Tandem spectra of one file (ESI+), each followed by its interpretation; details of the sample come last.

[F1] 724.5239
361.273   100 "C23H37O3+" / 364.260   41 "C18H39NO4P+" / 67.055   40 "C5H7+" / 91.055   37 "C7H7+" / 81.070   32 "C6H9+" / 79.055   29 "C6H7+" / 93.070   26 "C7H9+" / 95.086   25 "C7H11+" / 105.070   21 "C8H9+" / 119.086   19 "C9H11+" / 55.055   16 "C4H7+" / 184.073   16 "C5H15NO4P+" / 69.070   16 "C5H9+" / 266.284   14 "C18H36N+" / 203.179   12 "C15H23+" / 107.086   11 "C8H11+" / 121.101   11 "C9H13+" / 133.101   9 "C10H13+" / 97.065   9 "C6H9O+" / 83.086   9 "C6H11+" / 109.101   8 "C8H13+" / 57.071   8 "C4H9+" / 269.226   7 / 57.034   7 "C3H5O+" / 117.070   7 "C9H9+" / 86.097   7 "C5H12N+" / 131.085   7 "C10H11+" / 583.510   6 "C39H67O3+"
Interpretation: The ion is C41H75NO7P+. Likely class: Glycerophospholipids. (p = 1.00). tR 214 s.

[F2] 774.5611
184.073   100 "C5H15NO4P+" / 86.097   29 "C5H12N+" / 125.000   20 "C2H6O4P+" / 60.081   6 "C3H10N+" / 71.074   3
Interpretation: The ion is C42H81NO9P+. Likely class: Glycerophospholipids. (p = 0.95). tR 204 s.

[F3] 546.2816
361.273   100 "C23H37O3+" / 67.055   32 "C5H7+" / 91.055   32 "C7H7+" / 81.070   25 "C6H9+" / 79.055   24 "C6H7+" / 93.070   22 "C7H9+" / 95.086   21 "C7H11+" / 119.086   17 "C9H11+" / 105.070   16 "C8H9+" / 88.040   15 "C3H6NO2+" / 98.985   11 "H4O4P+" / 69.070   10 "C5H9+" / 55.055   10 "C4H7+" / 57.034   9 "C3H5O+" / 133.101   9 "C10H13+" / 131.086   9 "C10H11+" / 121.101   8 "C9H13+" / 107.086   8 "C8H11+" / 203.180   8 "C15H23+" / 269.225   7 / 117.070   7 "C9H9+" / 129.055   7 "C6H9O3+" / 184.074   6 "C5H15NO4P+" / 109.102   6 "C8H13+" / 106.050   6 "C3H8NO3+" / 104.107   5 "C5H14NO+" / 171.117   5 "C13H15+" / 147.117   5 "C11H15+"
Interpretation: Lipid LPS 20:4 (C26H44NO9P, [M+H]+); chains and positions are not fixed. (p = 0.94). tR 210 s.

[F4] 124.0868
124.087   100 "precursor" / 83.061   7 "C4H7N2+ loss of C2H3N" / 96.045   7 / 81.053   3 / 107.061   3 "C6H7N2+ loss of NH3" / 81.045   2 "C4H5N2+ loss of C2H5N" / 80.050   2 "C5H6N+ loss of CH4N2" / 56.050   2 "C3H6N+ loss of C3H4N2" / 97.077   2 "C5H9N2+ loss of HCN" / 96.081   1 / 112.040   1 / 81.071   1 / 54.035   1 "C3H4N+ loss of C3H6N2" / 70.066   1 "C4H8N+ loss of C2H2N2" / 97.048   1
Interpretation: The ion is C6H10N3+. (p = 1.00). tR 212 s.

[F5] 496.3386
184.073   100 "C5H15NO4P+" / 104.107   82 "C5H14NO+" / 86.097   43 "C5H12N+" / 496.339   39 "precursor" / 125.000   25 "C2H6O4P+" / 60.081   13 "C3H10N+" / 478.329   7 "C24H49NO6P+ loss of H2O" / 71.073   4 / 98.985   3
Interpretation: Lipid: LPC 16:0 (C24H50NO7P, [M+H]+). Branching and the place of the chain on the backbone are not determined. tR 204 s.

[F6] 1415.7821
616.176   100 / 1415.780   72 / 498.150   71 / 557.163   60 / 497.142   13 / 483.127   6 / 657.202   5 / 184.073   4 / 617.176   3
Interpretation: No annotation. tR 201 s.

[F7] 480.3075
339.289   100 "C21H39O3+" / 69.070   18 "C5H9+" / 62.061   13 "C2H8NO+" / 81.070   12 "C6H9+" / 55.055   12 "C4H7+" / 83.086   11 "C6H11+" / 67.055   10 "C5H7+" / 95.086   10 "C7H11+" / 97.101   7 "C7H13+" / 308.295   6 "C20H38NO+" / 121.101   5 "C9H13+" / 93.070   5 "C7H9+" / 79.055   5 "C6H7+" / 57.071   4 "C4H9+" / 135.117   4 "C10H15+" / 57.034   4 "C3H5O+" / 98.985   4 "H4O4P+" / 109.101   4 / 107.086   4 / 71.086   4
Interpretation: LPE 18:1, C23H46NO7P, [M+H]+; lysophosphatidylethanolamine by its class-specific fragments. tR 203 s.

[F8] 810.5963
184.073   100 "C5H15NO4P+" / 86.097   33 "C5H12N+" / 125.000   20 "C2H6O4P+" / 146.982   6 / 60.081   5 "C3H10N+" / 810.598   5 "precursor" / 71.074   4
Interpretation: Ion C46H85NO8P+, likely [M+H]+ of C46H84NO8P; structure open. (p = 0.94). tR 214 s.

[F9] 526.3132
341.304   100 "C21H41O3+" / 88.040   72 "C3H6NO2+" / 385.273   42 "C18H42O6P+" / 57.071   40 "C4H9+" / 98.984   28 "H4O4P+" / 106.050   27 "C3H8NO3+" / 155.010   25 "C3H8O5P+" / 421.272   24 "C21H42O6P+" / 71.086   23 "C5H11+" / 67.055   20 "C5H7+" / 81.070   18 "C6H9+" / 283.264   17 "C18H35O2+" / 95.086   16 "C7H11+" / 60.045   14 "C2H6NO+" / 79.055   13 "C6H7+" / 91.055   13 "C7H7+" / 270.279   12 "C17H36NO+" / 85.102   12 "C6H13+" / 88.076   10 "C4H10NO+" / 69.071   9 "C5H9+" / 93.070   9 "C7H9+" / 89.060   8 "C4H9O2+" / 354.300   7 "C21H40NO3+" / 97.102   7 "C7H13+" / 184.074   7 "C5H15NO4P+" / 109.102   7 "C8H13+" / 57.034   7 "C3H5O+" / 55.055   7 "C4H7+"
Interpretation: Lipid LPS 18:0 (C24H48NO9P, [M+H]+); chains and positions are not fixed. (p = 0.91). tR 205 s.

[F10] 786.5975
184.073   100 "C5H15NO4P+" / 86.097   33 "C5H12N+" / 125.000   23 "C2H6O4P+" / 60.081   6 "C3H10N+" / 71.074   4 / 98.985   3
Interpretation: PC 36:2, C44H84NO8P, [M+H]+; phosphatidylcholine by its class-specific fragments. tR 205 s.

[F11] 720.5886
184.073   100 "C5H15NO4P+" / 86.097   28 "C5H12N+" / 125.000   18 "C2H6O4P+" / 60.081   6 "C3H10N+" / 71.074   3
Interpretation: Level 3: PC O-32:0 | C40H82NO7P | [M+H]+. tR 210 s.

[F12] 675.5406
184.073   100 "C5H15NO4P+" / 86.097   27 "C5H12N+" / 125.000   17 "C2H6O4P+" / 60.082   4 "C3H10N+"
Interpretation: Level 3: SM 32:1;O2 | C37H75N2O6P | [M+H]+. tR 215 s.

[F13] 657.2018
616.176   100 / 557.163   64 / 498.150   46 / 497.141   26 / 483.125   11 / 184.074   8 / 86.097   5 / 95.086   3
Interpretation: No confident match or formula. tR 208 s.

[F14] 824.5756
184.073   100 "C5H15NO4P+" / 86.097   33 "C5H12N+" / 125.000   20 "C2H6O4P+" / 60.081   7 "C3H10N+" / 71.073   4 / 98.985   3 / 824.575   3 "precursor"
Interpretation: Lipid PC 38:5;O (C46H82NO9P, [M+H]+); chains and positions are not fixed. (p = 0.94). tR 213 s.

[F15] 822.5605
184.073   100 "C5H15NO4P+" / 86.097   37 "C5H12N+" / 125.000   21 "C2H6O4P+" / 146.982   7 / 60.081   5 "C3H10N+" / 71.074   5 / 98.985   4 / 67.055   4 / 639.532   3 / 81.070   3 / 763.528   3
Interpretation: Ion C46H81NO9P+, likely [M+H]+ of C46H80NO9P; structure open. Likely class: Glycerophospholipids. (p = 0.90). tR 201 s.

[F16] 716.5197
575.503   100 "C37H67O4+" / 67.055   28 "C5H7+" / 81.070   27 "C6H9+" / 95.086   24 "C7H11+" / 57.071   15 "C4H9+" / 71.086   12 "C5H11+" / 69.071   9 "C5H9+" / 109.101   9 "C8H13+" / 55.055   7 "C4H7+" / 83.086   7 "C6H11+" / 85.102   6 "C6H13+" / 93.070   5 "C7H9+" / 79.055   5 "C6H7+" / 63.945   5 / 306.279   4 "C20H36NO+" / 123.117   3 / 97.102   3 / 91.055   3 / 107.086   3
Interpretation: phosphatidylethanolamine; PE 34:2; C39H74NO8P; [M+H]+. Sum composition; the individual chains are not resolved. tR 214 s.

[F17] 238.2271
167.154   100 "C10H19N2+ loss of C4H9N" / 238.228   51 "precursor" / 100.112   24 "C6H14N+" / 139.123   19 "C8H15N2+ loss of C6H13N" / 150.128   17 "C10H16N+ loss of C4H12N2" / 98.097   17 "C6H12N+" / 125.108   13 "C7H13N2+" / 72.081   10 "C4H10N+" / 122.097   10 "C8H12N+" / 124.112   10 "C8H14N+" / 153.139   8 "C9H17N2+ loss of C5H11N" / 193.171   8 "C12H21N2+ loss of C2H7N" / 70.066   8 "C4H8N+" / 123.091   6 "C7H11N2+" / 126.128   6 "C8H16N+" / 152.131   6 / 84.082   5 "C5H10N+" / 195.186   5 "C12H23N2+ loss of C2H5N" / 110.097   5 "C7H12N+" / 58.066   5 "C3H8N+" / 138.116   4 / 203.986   3
Interpretation: The ion is C14H28N3+. (p = 0.92). tR 212 s.

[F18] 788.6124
184.073   100 "C5H15NO4P+" / 86.097   27 "C5H12N+" / 125.000   18 "C2H6O4P+" / 60.081   5 "C3H10N+" / 71.074   3
Interpretation: Level 3: PC 36:1 | C44H86NO8P | [M+H]+. Sum composition; the individual chains are not resolved. tR 215 s.

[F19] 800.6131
184.073   100 "C5H15NO4P+" / 86.097   31 "C5H12N+" / 125.000   21 "C2H6O4P+" / 60.081   6 "C3H10N+" / 71.074   3
Interpretation: The ion is C45H87NO8P+. Likely class: Glycerophospholipids. (p = 1.00). tR 209 s.

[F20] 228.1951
95.086   100 "C7H11+" / 175.148   56 "C13H19+ loss of 2 H2O + NH3" / 81.070   54 "C6H9+" / 67.055   54 "C5H7+" / 109.101   48 "C8H13+" / 83.086   37 "C6H11+" / 193.159   34 "C13H21O+ loss of H2O + NH3" / 55.055   32 "C4H7+" / 97.101   21 "C7H13+" / 69.071   19 "C5H9+" / 228.196   18 "precursor" / 119.086   13 "C9H11+" / 133.101   12 "C10H13+ loss of C3H13NO2" / 57.071   12 "C4H9+" / 163.965   11 / 151.148   11 "C11H19+ loss of C2H7NO2" / 93.070   10 "C7H9+" / 111.081   10 "C7H11O+" / 85.065   9 "C5H9O+" / 119.975   9 / 72.081   8 "C4H10N+" / 137.097   8 / 211.170   8 "C13H23O2+ loss of NH3" / 123.080   7 "C8H11O+" / 117.960   7 / 147.117   7 "C11H15+ loss of C2H11NO2" / 123.117   7 "C9H15+" / 79.055   7 "C6H7+"
Interpretation: The ion is C13H26NO2+. (p = 1.00). tR 205 s.

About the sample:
Organism: Golden Syrian hamster
Acquired on: Q Exactive Plus
Study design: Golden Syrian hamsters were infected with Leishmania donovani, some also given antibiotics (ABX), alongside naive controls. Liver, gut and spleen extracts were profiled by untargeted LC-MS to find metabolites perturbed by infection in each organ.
Sample metadata: material: spleen; treatment: antibiotics; method: C8 column, positive mode, Q Exactive Plus; health: uninfected
Study: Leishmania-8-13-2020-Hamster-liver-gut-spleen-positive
